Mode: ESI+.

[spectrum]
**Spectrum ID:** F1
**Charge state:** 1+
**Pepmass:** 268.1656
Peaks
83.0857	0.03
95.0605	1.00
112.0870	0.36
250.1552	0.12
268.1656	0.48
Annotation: Composition C13H22N3O3+; not identified further. Likely class: Fatty Acyls. Retention 7.5 min.
Annotated peaks: m/z 95.0605 C5H7N2+; m/z 112.0870 C5H10N3+; m/z 250.1552 C13H20N3O2+ loss of H2O; m/z 268.1656 C13H22N3O3+ (precursor)

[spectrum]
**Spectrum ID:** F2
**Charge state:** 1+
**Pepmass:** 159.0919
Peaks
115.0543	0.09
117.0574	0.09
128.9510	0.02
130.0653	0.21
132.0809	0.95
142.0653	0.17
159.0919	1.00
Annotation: Composition C10H11N2+; not identified further. Retention 7.5 min.
Annotated peaks: m/z 115.0543 C9H7+ loss of CH4N2; m/z 130.0653 C9H8N+ loss of CH3N; m/z 132.0809 C9H10N+ loss of HCN; m/z 142.0653 C10H8N+ loss of NH3; m/z 159.0919 C10H11N2+ (precursor)

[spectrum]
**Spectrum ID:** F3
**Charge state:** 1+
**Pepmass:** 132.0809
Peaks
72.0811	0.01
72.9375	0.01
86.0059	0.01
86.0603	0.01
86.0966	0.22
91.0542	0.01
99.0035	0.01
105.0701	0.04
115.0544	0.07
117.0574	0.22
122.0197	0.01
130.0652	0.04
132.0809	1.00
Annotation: Composition C9H10N+; not identified further. Retention 7.5 min.
Annotated peaks: m/z 105.0701 C8H9+ loss of HCN; m/z 115.0544 C9H7+ loss of NH3; m/z 117.0574 C8H7N+•; m/z 132.0809 C9H10N+ (precursor)

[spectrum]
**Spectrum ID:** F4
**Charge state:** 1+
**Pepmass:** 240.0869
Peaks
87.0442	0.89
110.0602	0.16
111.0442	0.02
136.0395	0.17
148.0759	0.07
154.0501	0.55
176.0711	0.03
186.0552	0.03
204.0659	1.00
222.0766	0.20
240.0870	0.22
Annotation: C11H14NO5+; most likely C11H13NO5 as [M+H]+. No structure assigned. Retention 7.5 min.
Annotated peaks: m/z 87.0442 C4H7O2+; m/z 110.0602 C6H8NO+; m/z 136.0395 C7H6NO2+; m/z 148.0759 C9H10NO+ loss of C2H4O4; m/z 154.0501 C7H8NO3+ loss of C4H6O2; m/z 204.0659 C11H10NO3+ loss of 2 H2O; m/z 222.0766 C11H12NO4+ loss of H2O; m/z 240.0870 C11H14NO5+ (precursor)
Possible structures for C11H13NO5 [M+H]+ (probability): 13% O=C(O)CCCNc1cc(C(=O)O)ccc1O (in silico); 4% Nc1ccc(C(=O)O)cc1OCCCC(=O)O (in silico); 83% not listed

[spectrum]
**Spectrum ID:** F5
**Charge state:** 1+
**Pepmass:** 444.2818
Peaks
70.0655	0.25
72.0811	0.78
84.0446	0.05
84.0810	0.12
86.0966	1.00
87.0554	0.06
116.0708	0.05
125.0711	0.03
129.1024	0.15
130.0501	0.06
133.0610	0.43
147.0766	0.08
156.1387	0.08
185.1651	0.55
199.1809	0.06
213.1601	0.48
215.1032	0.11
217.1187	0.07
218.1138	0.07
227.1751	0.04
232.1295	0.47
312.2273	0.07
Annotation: C20H38N5O6+; most likely C20H37N5O6 as [M+H]+. No structure assigned. Likely class: Polypeptides. Retention 7.5 min.
Annotated peaks: m/z 70.0655 C4H8N+; m/z 72.0811 C4H10N+; m/z 84.0446 C4H6NO+; m/z 84.0810 C5H10N+; m/z 86.0966 C5H12N+; m/z 87.0554 C3H7N2O+; m/z 116.0708 C5H10NO2+; m/z 129.1024 C6H13N2O+; m/z 130.0501 C5H8NO3+; m/z 133.0610 C4H9N2O3+; m/z 147.0766 C5H11N2O3+; m/z 156.1387 C9H18NO+; m/z 185.1651 C10H21N2O+; m/z 199.1809 C11H23N2O+; m/z 213.1601 C11H21N2O2+; m/z 215.1032 C9H15N2O4+; m/z 217.1187 C9H17N2O4+; m/z 218.1138 C8H16N3O4+; m/z 232.1295 C9H18N3O4+; m/z 312.2273 C16H30N3O3+
Possible structures for C20H37N5O6 [M+H]+ (probability): 11% CC(C)CC(N)C(=O)NC(C(=O)NC(C(=O)NC(CC(N)=O)C(=O)O)C(C)C)C(C)C (in silico); 4% CC(C)CC(NC(=O)C(N)C(C)C)C(=O)NC(C(=O)NC(CC(N)=O)C(=O)O)C(C)C; 85% not listed

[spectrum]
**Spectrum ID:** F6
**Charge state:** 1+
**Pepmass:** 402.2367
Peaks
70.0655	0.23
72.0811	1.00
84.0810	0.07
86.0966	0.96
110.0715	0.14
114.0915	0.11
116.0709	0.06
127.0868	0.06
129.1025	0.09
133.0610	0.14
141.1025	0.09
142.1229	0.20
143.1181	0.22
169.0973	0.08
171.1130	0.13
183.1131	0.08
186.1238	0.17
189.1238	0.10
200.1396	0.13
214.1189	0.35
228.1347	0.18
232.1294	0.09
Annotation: C17H32N5O6+; most likely C17H31N5O6 as [M+H]+. No structure assigned. Retention 7.6 min.
Annotated peaks: m/z 70.0655 C4H8N+; m/z 72.0811 C4H10N+; m/z 84.0810 C5H10N+; m/z 86.0966 C5H12N+; m/z 110.0715 C5H8N3+; m/z 114.0915 C6H12NO+; m/z 116.0709 C5H10NO2+; m/z 127.0868 C6H11N2O+; m/z 129.1025 C6H13N2O+; m/z 133.0610 C4H9N2O3+; m/z 141.1025 C7H13N2O+; m/z 142.1229 C8H16NO+; m/z 143.1181 C7H15N2O+; m/z 169.0973 C8H13N2O2+; m/z 171.1130 C8H15N2O2+; m/z 183.1131 C9H15N2O2+; m/z 186.1238 C8H16N3O2+; m/z 189.1238 C8H17N2O3+; m/z 200.1396 C9H18N3O2+; m/z 214.1189 C9H16N3O3+; m/z 228.1347 C10H18N3O3+; m/z 232.1294 C9H18N3O4+

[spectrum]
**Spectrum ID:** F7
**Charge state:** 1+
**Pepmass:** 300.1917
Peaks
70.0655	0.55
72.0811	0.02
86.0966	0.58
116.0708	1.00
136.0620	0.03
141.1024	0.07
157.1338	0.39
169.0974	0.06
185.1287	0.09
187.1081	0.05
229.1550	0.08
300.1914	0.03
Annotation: C14H26N3O4+; most likely C14H25N3O4 as [M+H]+. No structure assigned. Retention 7.6 min.
Annotated peaks: m/z 70.0655 C4H8N+; m/z 86.0966 C5H12N+; m/z 116.0708 C5H10NO2+; m/z 141.1024 C7H13N2O+; m/z 157.1338 C8H17N2O+; m/z 169.0974 C8H13N2O2+; m/z 185.1287 C9H17N2O2+; m/z 187.1081 C8H15N2O3+; m/z 229.1550 C11H21N2O3+ loss of C3H5NO; m/z 300.1914 C14H26N3O4+ (precursor)
Possible structures for C14H25N3O4 [M+H]+ (probability): 11% Ala-Ile-Pro, CCC(C)C(NC(=O)C(C)N)C(=O)N1CCCC1C(=O)O; 9% Ala-Leu-Pro, CC(C)CC(NC(=O)C(C)N)C(=O)N1CCCC1C(=O)O; 80% not listed

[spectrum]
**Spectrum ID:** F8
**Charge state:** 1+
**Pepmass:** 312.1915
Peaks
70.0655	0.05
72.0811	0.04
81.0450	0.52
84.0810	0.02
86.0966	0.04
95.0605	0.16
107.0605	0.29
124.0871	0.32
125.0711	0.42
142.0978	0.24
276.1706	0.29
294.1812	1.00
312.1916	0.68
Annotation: C15H26N3O4+; most likely C15H25N3O4 as [M+H]+. No structure assigned. Retention 7.6 min.
Annotated peaks: m/z 70.0655 C4H8N+; m/z 81.0450 C4H5N2+; m/z 86.0966 C5H12N+; m/z 95.0605 C5H7N2+; m/z 107.0605 C6H7N2+; m/z 124.0871 C6H10N3+; m/z 125.0711 C6H9N2O+; m/z 142.0978 C6H12N3O+; m/z 276.1706 C15H22N3O2+ loss of 2 H2O; m/z 294.1812 C15H24N3O3+ loss of H2O; m/z 312.1916 C15H26N3O4+ (precursor)
Possible structures for C15H25N3O4 [M+H]+ (probability): 22% O=C(O)CCCCCCCC(=O)NC(CO)Cc1cnc[nH]1 (in silico); 78% not listed

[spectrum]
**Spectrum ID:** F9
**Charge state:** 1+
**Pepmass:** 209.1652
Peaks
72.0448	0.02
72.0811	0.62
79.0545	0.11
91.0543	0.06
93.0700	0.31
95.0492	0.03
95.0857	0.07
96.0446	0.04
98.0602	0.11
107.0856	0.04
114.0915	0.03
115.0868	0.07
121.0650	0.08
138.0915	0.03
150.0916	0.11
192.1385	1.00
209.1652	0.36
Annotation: Composition C12H21N2O+; not identified further. Retention 7.6 min.
Annotated peaks: m/z 72.0811 C4H10N+; m/z 79.0545 C6H7+; m/z 91.0543 C7H7+; m/z 93.0700 C7H9+; m/z 95.0857 C7H11+; m/z 98.0602 C5H8NO+; m/z 115.0868 C5H11N2O+ loss of C7H10; m/z 121.0650 C8H9O+ loss of C4H12N2; m/z 150.0916 C9H12NO+ loss of C3H9N; m/z 192.1385 C12H18NO+ loss of NH3; m/z 209.1652 C12H21N2O+ (precursor)

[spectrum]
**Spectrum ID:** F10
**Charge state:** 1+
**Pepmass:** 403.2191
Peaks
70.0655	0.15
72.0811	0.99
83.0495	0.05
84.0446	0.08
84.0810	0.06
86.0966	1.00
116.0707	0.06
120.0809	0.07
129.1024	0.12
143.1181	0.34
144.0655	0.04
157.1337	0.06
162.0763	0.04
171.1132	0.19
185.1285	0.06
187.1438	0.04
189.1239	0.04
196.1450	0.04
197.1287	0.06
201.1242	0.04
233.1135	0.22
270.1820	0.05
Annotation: C17H31N4O7+; most likely C17H30N4O7 as [M+H]+. No structure assigned. Retention 7.6 min.
Annotated peaks: m/z 70.0655 C4H8N+; m/z 72.0811 C4H10N+; m/z 83.0495 C5H7O+; m/z 84.0446 C4H6NO+; m/z 84.0810 C5H10N+; m/z 86.0966 C5H12N+; m/z 116.0707 C5H10NO2+; m/z 120.0809 C8H10N+; m/z 129.1024 C6H13N2O+; m/z 143.1181 C7H15N2O+; m/z 157.1337 C8H17N2O+; m/z 162.0763 C6H12NO4+; m/z 171.1132 C8H15N2O2+; m/z 185.1285 C9H17N2O2+; m/z 189.1239 C8H17N2O3+; m/z 196.1450 C10H18N3O+; m/z 197.1287 C10H17N2O2+; m/z 201.1242 C9H17N2O3+; m/z 233.1135 C9H17N2O5+; m/z 270.1820 C13H24N3O3+
Possible structures for C17H30N4O7 [M+H]+ (probability): 7% CC(C)CC(NC(=O)CN)C(=O)NC(C(=O)NC(CC(=O)O)C(=O)O)C(C)C (in silico); 4% CCC(C)C(NC(=O)CN)C(=O)NC(C(=O)NC(CC(=O)O)C(=O)O)C(C)C (in silico); 89% not listed

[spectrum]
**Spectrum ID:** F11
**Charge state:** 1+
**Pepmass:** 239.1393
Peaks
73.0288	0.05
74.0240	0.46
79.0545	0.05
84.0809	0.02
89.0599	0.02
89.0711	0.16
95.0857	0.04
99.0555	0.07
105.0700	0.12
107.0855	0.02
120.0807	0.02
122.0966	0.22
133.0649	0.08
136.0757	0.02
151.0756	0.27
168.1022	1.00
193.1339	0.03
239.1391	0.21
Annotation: C12H19N2O3+; most likely C12H18N2O3 as [M+H]+. No structure assigned. Retention 7.6 min.
Annotated peaks: m/z 73.0288 C3H5O2+; m/z 74.0240 C2H4NO2+; m/z 79.0545 C6H7+; m/z 89.0711 C3H9N2O+; m/z 99.0555 C4H7N2O+; m/z 105.0700 C8H9+; m/z 122.0966 C8H12N+; m/z 133.0649 C9H9O+; m/z 151.0756 C9H11O2+ loss of C3H8N2O; m/z 168.1022 C9H14NO2+ loss of C3H5NO; m/z 239.1391 C12H19N2O3+ (precursor)
Possible structures for C12H18N2O3 [M+H]+ (probability): 21% CC(N)C(=O)NC(CC1=CCC=CC1)C(=O)O (in silico); 79% not listed

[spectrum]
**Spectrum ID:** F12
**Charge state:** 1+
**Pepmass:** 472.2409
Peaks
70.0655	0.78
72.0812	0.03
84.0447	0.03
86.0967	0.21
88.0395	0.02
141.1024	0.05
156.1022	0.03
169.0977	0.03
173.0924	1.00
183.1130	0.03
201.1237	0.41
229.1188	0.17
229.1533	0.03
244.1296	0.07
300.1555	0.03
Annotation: C20H34N5O8+; most likely C20H33N5O8 as [M+H]+. No structure assigned. Retention 7.6 min.
Annotated peaks: m/z 70.0655 C4H8N+; m/z 86.0967 C5H12N+; m/z 141.1024 C7H13N2O+; m/z 173.0924 C7H13N2O3+; m/z 201.1237 C9H17N2O3+; m/z 229.1188 C10H17N2O4+; m/z 244.1296 C10H18N3O4+

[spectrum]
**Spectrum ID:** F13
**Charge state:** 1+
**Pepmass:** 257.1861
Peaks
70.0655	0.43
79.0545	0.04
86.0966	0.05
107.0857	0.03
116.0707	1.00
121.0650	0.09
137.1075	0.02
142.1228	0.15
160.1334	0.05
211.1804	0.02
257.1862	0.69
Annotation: C13H25N2O3+; most likely C13H24N2O3 as [M+H]+. No structure assigned. Retention 7.6 min.
Annotated peaks: m/z 70.0655 C4H8N+; m/z 86.0966 C5H12N+; m/z 116.0707 C5H10NO2+; m/z 121.0650 C8H9O+; m/z 142.1228 C8H16NO+; m/z 160.1334 C8H18NO2+ loss of C5H7NO; m/z 257.1862 C13H25N2O3+ (precursor)
Possible structures for C13H24N2O3 [M+H]+ (probability): 22% NCCCCCCCC(=O)N1CCCC1C(=O)O (in silico); 78% not listed

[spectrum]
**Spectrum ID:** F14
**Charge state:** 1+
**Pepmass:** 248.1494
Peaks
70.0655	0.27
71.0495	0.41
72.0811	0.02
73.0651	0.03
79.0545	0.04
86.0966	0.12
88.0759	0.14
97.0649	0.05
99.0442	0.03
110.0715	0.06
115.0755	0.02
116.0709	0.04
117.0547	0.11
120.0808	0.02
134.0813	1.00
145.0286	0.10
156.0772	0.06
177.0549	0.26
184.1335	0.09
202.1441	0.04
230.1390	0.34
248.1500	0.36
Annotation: C11H22NO5+; most likely C11H21NO5 as [M+H]+. No structure assigned. Retention 7.7 min.
Annotated peaks: m/z 70.0655 C4H8N+; m/z 71.0495 C4H7O+; m/z 86.0966 C5H12N+; m/z 88.0759 C4H10NO+; m/z 97.0649 C6H9O+; m/z 117.0547 C5H9O3+; m/z 134.0813 C5H12NO3+; m/z 184.1335 C10H18NO2+ loss of CH2O2 + H2O; m/z 230.1390 C11H20NO4+ loss of H2O; m/z 248.1500 C11H22NO5+ (precursor)

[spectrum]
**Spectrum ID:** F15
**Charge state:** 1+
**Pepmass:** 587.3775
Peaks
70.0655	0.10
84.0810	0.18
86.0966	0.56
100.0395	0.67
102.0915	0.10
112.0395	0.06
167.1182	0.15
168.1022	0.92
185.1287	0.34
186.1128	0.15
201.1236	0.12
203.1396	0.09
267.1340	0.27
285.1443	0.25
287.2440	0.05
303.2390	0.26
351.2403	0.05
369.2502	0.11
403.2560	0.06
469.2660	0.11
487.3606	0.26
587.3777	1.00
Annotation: Best formula C27H50N6O8 as [M+H]+; not identified further. Retention 7.7 min.
Annotated peaks: m/z 70.0655 C4H8N+; m/z 84.0810 C5H10N+; m/z 86.0966 C5H12N+; m/z 100.0395 C4H6NO2+; m/z 102.0915 C5H12NO+; m/z 112.0395 C5H6NO2+; m/z 167.1182 C9H15N2O+; m/z 168.1022 C9H14NO2+; m/z 185.1287 C9H17N2O2+; m/z 186.1128 C9H16NO3+; m/z 201.1236 C9H17N2O3+; m/z 203.1396 C9H19N2O3+; m/z 267.1340 C13H19N2O4+; m/z 285.1443 C13H21N2O5+; m/z 287.2440 C14H31N4O2+; m/z 303.2390 C14H31N4O3+; m/z 351.2403 C18H31N4O3+; m/z 403.2560 C18H35N4O6+; m/z 469.2660 C22H37N4O7+; m/z 487.3606 C23H47N6O5+; m/z 587.3777 C27H51N6O8+ (precursor)

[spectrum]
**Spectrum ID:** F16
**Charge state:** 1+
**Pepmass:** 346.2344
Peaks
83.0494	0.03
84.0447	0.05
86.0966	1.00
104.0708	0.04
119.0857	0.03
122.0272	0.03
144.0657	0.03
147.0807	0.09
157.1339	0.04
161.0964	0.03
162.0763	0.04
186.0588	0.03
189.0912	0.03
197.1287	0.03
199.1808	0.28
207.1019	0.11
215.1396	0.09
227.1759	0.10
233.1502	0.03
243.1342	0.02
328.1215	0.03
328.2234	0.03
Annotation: C16H32N3O5+; most likely C16H31N3O5 as [M+H]+. No structure assigned. Retention 7.7 min.
Annotated peaks: m/z 84.0447 C4H6NO+; m/z 86.0966 C5H12N+; m/z 104.0708 C4H10NO2+; m/z 147.0807 C10H11O+; m/z 162.0763 C6H12NO4+; m/z 199.1808 C11H23N2O+; m/z 215.1396 C10H19N2O3+; m/z 227.1759 C12H23N2O2+

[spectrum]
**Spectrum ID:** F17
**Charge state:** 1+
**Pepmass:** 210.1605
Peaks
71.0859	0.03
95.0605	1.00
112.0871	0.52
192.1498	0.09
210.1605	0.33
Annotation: C11H20N3O+; most likely C11H19N3O as [M+H]+. No structure assigned. Retention 7.7 min.
Annotated peaks: m/z 95.0605 C5H7N2+; m/z 112.0871 C5H10N3+ loss of C6H10O; m/z 192.1498 C11H18N3+ loss of H2O; m/z 210.1605 C11H20N3O+ (precursor)

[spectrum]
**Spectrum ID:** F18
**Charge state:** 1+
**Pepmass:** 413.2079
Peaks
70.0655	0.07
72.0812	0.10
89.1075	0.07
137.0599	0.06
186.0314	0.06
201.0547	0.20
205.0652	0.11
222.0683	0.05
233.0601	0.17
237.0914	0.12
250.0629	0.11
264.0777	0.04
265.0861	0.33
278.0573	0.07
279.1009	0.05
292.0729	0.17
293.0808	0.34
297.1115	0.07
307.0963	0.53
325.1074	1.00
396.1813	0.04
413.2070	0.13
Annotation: C23H29N2O5+; most likely C23H28N2O5 as [M+H]+. No structure assigned. Retention 7.7 min.
Annotated peaks: m/z 70.0655 C4H8N+; m/z 72.0812 C4H10N+; m/z 89.1075 C4H13N2+; m/z 137.0599 C8H9O2+; m/z 201.0547 C12H9O3+; m/z 205.0652 C15H9O+; m/z 237.0914 C16H13O2+; m/z 250.0629 C16H10O3+•; m/z 265.0861 C17H13O3+; m/z 279.1009 C18H15O3+; m/z 297.1115 C18H17O4+; m/z 325.1074 C19H17O5+ loss of C4H12N2; m/z 396.1813 C23H26NO5+ loss of NH3; m/z 413.2070 C23H29N2O5+ (precursor)

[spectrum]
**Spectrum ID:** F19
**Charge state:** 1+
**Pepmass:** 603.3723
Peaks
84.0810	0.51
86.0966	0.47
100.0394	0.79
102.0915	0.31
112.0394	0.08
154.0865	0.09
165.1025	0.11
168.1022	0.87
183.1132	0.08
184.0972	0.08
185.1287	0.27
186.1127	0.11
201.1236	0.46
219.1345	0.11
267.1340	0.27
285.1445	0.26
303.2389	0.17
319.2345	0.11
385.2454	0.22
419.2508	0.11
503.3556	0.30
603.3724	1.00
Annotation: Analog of dehydroxynocardamine (O=C1CCC(=O)NCCCCCN(O)C(=O)CCC(=O)NCCCCCN(O)C(=O)CCC(=O)NCCCCCN1); mass difference +18.0106, +H2O. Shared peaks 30, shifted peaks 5. That gives C27H51N6O9+. Likely change: water added: a hydrated form, or a less dehydrated ion of the same compound. The formula is firmer than the structure. Retention 7.7 min.
Annotated peaks: m/z 84.0810 C5H10N+; m/z 86.0966 C5H12N+; m/z 100.0394 C4H6NO2+; m/z 102.0915 C5H12NO+; m/z 112.0394 C5H6NO2+; m/z 154.0865 C8H12NO2+; m/z 165.1025 C9H13N2O+; m/z 168.1022 C9H14NO2+; m/z 183.1132 C9H15N2O2+; m/z 184.0972 C9H14NO3+; m/z 185.1287 C9H17N2O2+; m/z 186.1127 C9H16NO3+; m/z 201.1236 C9H17N2O3+; m/z 219.1345 C9H19N2O4+; m/z 267.1340 C13H19N2O4+; m/z 285.1445 C13H21N2O5+; m/z 303.2389 C14H31N4O3+; m/z 319.2345 C14H31N4O4+; m/z 419.2508 C18H35N4O7+; m/z 603.3724 C27H51N6O9+ (precursor)

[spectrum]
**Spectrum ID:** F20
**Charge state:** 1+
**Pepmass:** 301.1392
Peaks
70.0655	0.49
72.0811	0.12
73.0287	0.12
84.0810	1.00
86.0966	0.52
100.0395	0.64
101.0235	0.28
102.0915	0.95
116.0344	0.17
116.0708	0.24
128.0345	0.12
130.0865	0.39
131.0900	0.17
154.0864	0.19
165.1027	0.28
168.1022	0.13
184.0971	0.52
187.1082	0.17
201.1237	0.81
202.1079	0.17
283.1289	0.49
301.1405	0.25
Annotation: Composition C13H21N2O6+; not identified further. Retention 7.7 min.
Annotated peaks: m/z 70.0655 C4H8N+; m/z 72.0811 C4H10N+; m/z 73.0287 C3H5O2+; m/z 84.0810 C5H10N+; m/z 86.0966 C5H12N+; m/z 100.0395 C4H6NO2+; m/z 101.0235 C4H5O3+; m/z 102.0915 C5H12NO+; m/z 116.0344 C4H6NO3+; m/z 116.0708 C5H10NO2+; m/z 128.0345 C5H6NO3+; m/z 130.0865 C6H12NO2+; m/z 154.0864 C8H12NO2+; m/z 165.1027 C9H13N2O+; m/z 168.1022 C9H14NO2+; m/z 184.0971 C9H14NO3+; m/z 187.1082 C8H15N2O3+; m/z 201.1237 C9H17N2O3+; m/z 202.1079 C9H16NO4+ loss of C4H5NO2; m/z 283.1289 C13H19N2O5+ loss of H2O; m/z 301.1405 C13H21N2O6+ (precursor)

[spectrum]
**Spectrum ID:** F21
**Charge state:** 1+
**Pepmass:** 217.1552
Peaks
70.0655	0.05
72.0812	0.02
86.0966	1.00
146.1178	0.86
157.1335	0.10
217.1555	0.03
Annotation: C10H21N2O3+; most likely C10H20N2O3 as [M+H]+. No structure assigned. Retention 7.7 min.
Annotated peaks: m/z 70.0655 C4H8N+; m/z 86.0966 C5H12N+; m/z 146.1178 C7H16NO2+ loss of C3H5NO; m/z 157.1335 C8H17N2O+ loss of C2H4O2; m/z 217.1555 C10H21N2O3+ (precursor)

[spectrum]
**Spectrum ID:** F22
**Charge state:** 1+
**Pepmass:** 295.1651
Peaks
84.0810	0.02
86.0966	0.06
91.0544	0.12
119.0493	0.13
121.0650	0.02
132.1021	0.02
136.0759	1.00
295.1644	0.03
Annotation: H-Tyr-Leu-OH, CC(C)CC(NC(=O)C(N)Cc1ccc(O)cc1)C(=O)O or a close isomer (C15H22N2O4, [M+H]+). Likely class: Carboxylic acids and derivatives. Retention 7.7 min.
Annotated peaks: m/z 86.0966 C5H12N+; m/z 91.0544 C7H7+; m/z 119.0493 C8H7O+; m/z 136.0759 C8H10NO+; m/z 295.1644 C15H23N2O4+ (precursor)
Possible structures for C15H22N2O4 [M+H]+ (probability): 40% H-Tyr-Leu-OH, CC(C)CC(NC(=O)C(N)Cc1ccc(O)cc1)C(=O)O; 9% H-Tyr-Ile-OH, CCC(C)C(NC(=O)C(N)Cc1ccc(O)cc1)C(=O)O; 51% not listed

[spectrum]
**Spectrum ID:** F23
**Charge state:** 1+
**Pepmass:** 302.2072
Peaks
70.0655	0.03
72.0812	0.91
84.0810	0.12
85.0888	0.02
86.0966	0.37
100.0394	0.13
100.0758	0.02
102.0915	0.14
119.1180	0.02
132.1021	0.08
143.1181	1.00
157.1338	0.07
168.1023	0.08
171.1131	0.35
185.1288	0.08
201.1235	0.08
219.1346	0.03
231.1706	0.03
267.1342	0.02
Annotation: C14H28N3O4+; most likely C14H27N3O4 as [M+H]+. No structure assigned. Retention 7.7 min.
Annotated peaks: m/z 72.0812 C4H10N+; m/z 84.0810 C5H10N+; m/z 86.0966 C5H12N+; m/z 100.0394 C4H6NO2+; m/z 102.0915 C5H12NO+; m/z 132.1021 C6H14NO2+; m/z 143.1181 C7H15N2O+; m/z 157.1338 C8H17N2O+; m/z 168.1023 C9H14NO2+; m/z 171.1131 C8H15N2O2+; m/z 185.1288 C9H17N2O2+; m/z 201.1235 C9H17N2O3+
Possible structures for C14H27N3O4 [M+H]+ (probability): 17% Ala-Val-Ile, CCC(C)C(NC(=O)C(NC(=O)C(C)N)C(C)C)C(=O)O; 12% Ala-Val-Leu, CC(C)CC(NC(=O)C(NC(=O)C(C)N)C(C)C)C(=O)O; 71% not listed

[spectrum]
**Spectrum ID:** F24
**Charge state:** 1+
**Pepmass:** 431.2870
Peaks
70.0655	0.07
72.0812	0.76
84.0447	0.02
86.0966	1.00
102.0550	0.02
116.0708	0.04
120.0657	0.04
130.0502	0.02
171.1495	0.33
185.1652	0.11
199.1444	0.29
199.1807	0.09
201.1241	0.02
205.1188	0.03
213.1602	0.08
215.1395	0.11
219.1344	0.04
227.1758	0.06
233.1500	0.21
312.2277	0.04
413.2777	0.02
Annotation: C20H39N4O6+; most likely C20H38N4O6 as [M+H]+. No structure assigned. Retention 7.7 min.
Annotated peaks: m/z 70.0655 C4H8N+; m/z 72.0812 C4H10N+; m/z 86.0966 C5H12N+; m/z 171.1495 C9H19N2O+; m/z 185.1652 C10H21N2O+; m/z 199.1444 C10H19N2O2+; m/z 199.1807 C11H23N2O+; m/z 213.1602 C11H21N2O2+; m/z 215.1395 C10H19N2O3+; m/z 219.1344 C9H19N2O4+; m/z 227.1758 C12H23N2O2+; m/z 233.1500 C10H21N2O4+; m/z 312.2277 C16H30N3O3+

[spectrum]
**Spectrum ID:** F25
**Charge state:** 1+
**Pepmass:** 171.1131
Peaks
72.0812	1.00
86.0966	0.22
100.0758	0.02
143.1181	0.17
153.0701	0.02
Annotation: Composition C8H15N2O2+; not identified further. Possibly formed in the source. Retention 7.7 min.
Annotated peaks: m/z 72.0812 C4H10N+ loss of C4H5NO2; m/z 86.0966 C5H12N+ loss of C3H3NO2; m/z 143.1181 C7H15N2O+ loss of CO

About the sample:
Species: Solanum lycopersicum
Instrument: Q Exactive
Material: Endocarp
Method: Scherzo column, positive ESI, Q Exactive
Extract: methanol-water (1:1)
Dataset: Tomato Endophyte Positive Mode
MassIVE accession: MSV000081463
